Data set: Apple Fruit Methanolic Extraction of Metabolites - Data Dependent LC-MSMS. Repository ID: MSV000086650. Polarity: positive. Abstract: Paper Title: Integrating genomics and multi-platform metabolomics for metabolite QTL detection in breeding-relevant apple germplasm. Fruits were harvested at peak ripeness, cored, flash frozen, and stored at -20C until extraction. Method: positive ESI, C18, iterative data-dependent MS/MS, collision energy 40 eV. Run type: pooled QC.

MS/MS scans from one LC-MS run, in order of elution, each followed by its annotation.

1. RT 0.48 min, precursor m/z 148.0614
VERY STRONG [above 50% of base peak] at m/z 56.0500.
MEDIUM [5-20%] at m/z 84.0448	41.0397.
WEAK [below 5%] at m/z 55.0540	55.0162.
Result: C5H9NO4, seen as [M+H]+; assigned to glutamic acid, NC(CCC(=O)O)C(=O)O. Likely class: Carboxylic acids and derivatives. (p = 0.92).
Ranked candidates for C5H9NO4 [M+H]+: glutamic acid, NC(CCC(=O)O)C(=O)O 0.92; other 0.08
Assigned peaks: 56.0500 = C3H6N+ (loss of C2H4O4); 84.0448 = C4H6NO+ (loss of CH2O2 + H2O)

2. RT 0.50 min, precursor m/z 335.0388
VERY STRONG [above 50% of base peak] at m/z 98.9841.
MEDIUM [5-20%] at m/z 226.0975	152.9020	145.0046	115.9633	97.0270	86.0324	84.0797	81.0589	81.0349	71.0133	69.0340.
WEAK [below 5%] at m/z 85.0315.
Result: Best formula C8H10ClF3N4O5 as [M+H]+; not identified further.
Assigned peaks: 69.0340 = C4H5O+; 71.0133 = C3H3O2+; 81.0349 = C2H6FO2+; 98.9841 = CH4ClO3+

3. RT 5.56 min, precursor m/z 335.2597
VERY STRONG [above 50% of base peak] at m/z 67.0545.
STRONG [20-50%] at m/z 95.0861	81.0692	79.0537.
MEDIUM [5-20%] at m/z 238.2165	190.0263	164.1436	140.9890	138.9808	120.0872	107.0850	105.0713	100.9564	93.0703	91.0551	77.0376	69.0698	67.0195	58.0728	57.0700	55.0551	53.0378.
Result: The ion is C21H35O3+. (p = 0.99).
Assigned peaks: 53.0378 = C4H5+; 55.0551 = C4H7+; 57.0700 = C4H9+; 67.0545 = C5H7+; 69.0698 = C5H9+; 79.0537 = C6H7+; 81.0692 = C6H9+; 91.0551 = C7H7+; 93.0703 = C7H9+; 95.0861 = C7H11+; 107.0850 = C8H11+

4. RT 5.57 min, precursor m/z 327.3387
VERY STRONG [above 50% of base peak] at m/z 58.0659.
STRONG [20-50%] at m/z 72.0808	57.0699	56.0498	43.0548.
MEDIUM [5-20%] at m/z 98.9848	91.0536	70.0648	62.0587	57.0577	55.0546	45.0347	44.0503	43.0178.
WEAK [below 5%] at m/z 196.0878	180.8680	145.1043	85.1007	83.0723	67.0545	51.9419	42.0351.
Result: The ion is C20H43N2O+. (p = 0.95).
Assigned peaks: 43.0178 = C2H3O+; 43.0548 = C3H7+; 44.0503 = C2H6N+; 55.0546 = C4H7+; 56.0498 = C3H6N+; 57.0699 = C4H9+; 58.0659 = C3H8N+; 70.0648 = C4H8N+; 72.0808 = C4H10N+; 91.0536 = C7H7+

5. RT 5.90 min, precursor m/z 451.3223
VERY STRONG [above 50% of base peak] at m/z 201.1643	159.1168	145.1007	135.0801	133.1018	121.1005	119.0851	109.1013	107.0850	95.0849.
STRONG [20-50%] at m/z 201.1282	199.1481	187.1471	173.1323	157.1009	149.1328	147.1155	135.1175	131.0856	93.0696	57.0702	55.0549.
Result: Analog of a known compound (CC(=CCCC(C)C1CCC2(C)C3=CCC4C(C)(C)C(=O)CCC4(C)C3CCC12C)C(=O)O); mass difference -4.0313, -H4. Formula C30H42O3, [M+H]+. The formula is firmer than the structure.
Assigned peaks: 55.0549 = C4H7+; 93.0696 = C7H9+; 95.0849 = C7H11+; 107.0850 = C8H11+; 109.1013 = C8H13+; 119.0851 = C9H11+; 121.1005 = C9H13+; 131.0856 = C10H11+; 133.1018 = C10H13+; 135.1175 = C10H15+; 145.1007 = C11H13+; 149.1328 = C11H17+; 157.1009 = C12H13+; 159.1168 = C12H15+; 173.1323 = C13H17+; 199.1481 = C15H19+; 201.1282 = C14H17O+; 201.1643 = C15H21+

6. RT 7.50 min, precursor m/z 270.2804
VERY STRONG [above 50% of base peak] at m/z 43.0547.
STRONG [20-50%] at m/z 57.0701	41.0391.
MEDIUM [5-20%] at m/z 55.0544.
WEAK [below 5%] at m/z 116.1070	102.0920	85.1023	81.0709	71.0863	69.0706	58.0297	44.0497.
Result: The ion is C17H36NO+. (p = 1.00).
Assigned peaks: 41.0391 = C3H5+; 43.0547 = C3H7+; 55.0544 = C4H7+; 57.0701 = C4H9+; 81.0709 = C6H9+; 116.1070 = C6H14NO+

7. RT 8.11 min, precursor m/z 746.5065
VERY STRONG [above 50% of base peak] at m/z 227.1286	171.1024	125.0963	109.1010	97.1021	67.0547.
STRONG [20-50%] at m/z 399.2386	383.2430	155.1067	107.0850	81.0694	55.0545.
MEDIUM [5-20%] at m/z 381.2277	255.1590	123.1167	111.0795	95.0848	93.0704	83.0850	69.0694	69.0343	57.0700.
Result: C39H72NO12+; most likely C39H68O12 as [M+NH4]+. No structure assigned. (p = 0.92).
Assigned peaks: 55.0545 = C4H7+; 57.0700 = C4H9+; 67.0547 = C5H7+; 69.0343 = C4H5O+; 69.0694 = C5H9+; 81.0694 = C6H9+; 83.0850 = C6H11+; 93.0704 = C7H9+; 95.0848 = C7H11+; 97.1021 = C7H13+; 107.0850 = C8H11+; 109.1010 = C8H13+; 123.1167 = C9H15+; 125.0963 = C8H13O+; 155.1067 = C9H15O2+; 171.1024 = C9H15O3+; 227.1286 = C12H19O4+; 255.1590 = C14H23O4+; 381.2277 = C21H33O6+; 383.2430 = C21H35O6+; 399.2386 = C21H35O7+

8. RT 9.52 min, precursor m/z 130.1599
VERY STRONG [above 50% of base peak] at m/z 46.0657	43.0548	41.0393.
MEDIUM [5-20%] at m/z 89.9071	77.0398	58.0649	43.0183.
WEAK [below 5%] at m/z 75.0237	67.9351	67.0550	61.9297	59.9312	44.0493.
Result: The ion is C8H20N+. Likely class: Organonitrogen compounds. (p = 0.97).
Assigned peaks: 41.0393 = C3H5+ (loss of C5H15N); 43.0548 = C3H7+ (loss of C5H13N); 44.0493 = C2H6N+ (loss of C6H14); 46.0657 = C2H8N+ (loss of C6H12); 58.0649 = C3H8N+ (loss of C5H12)
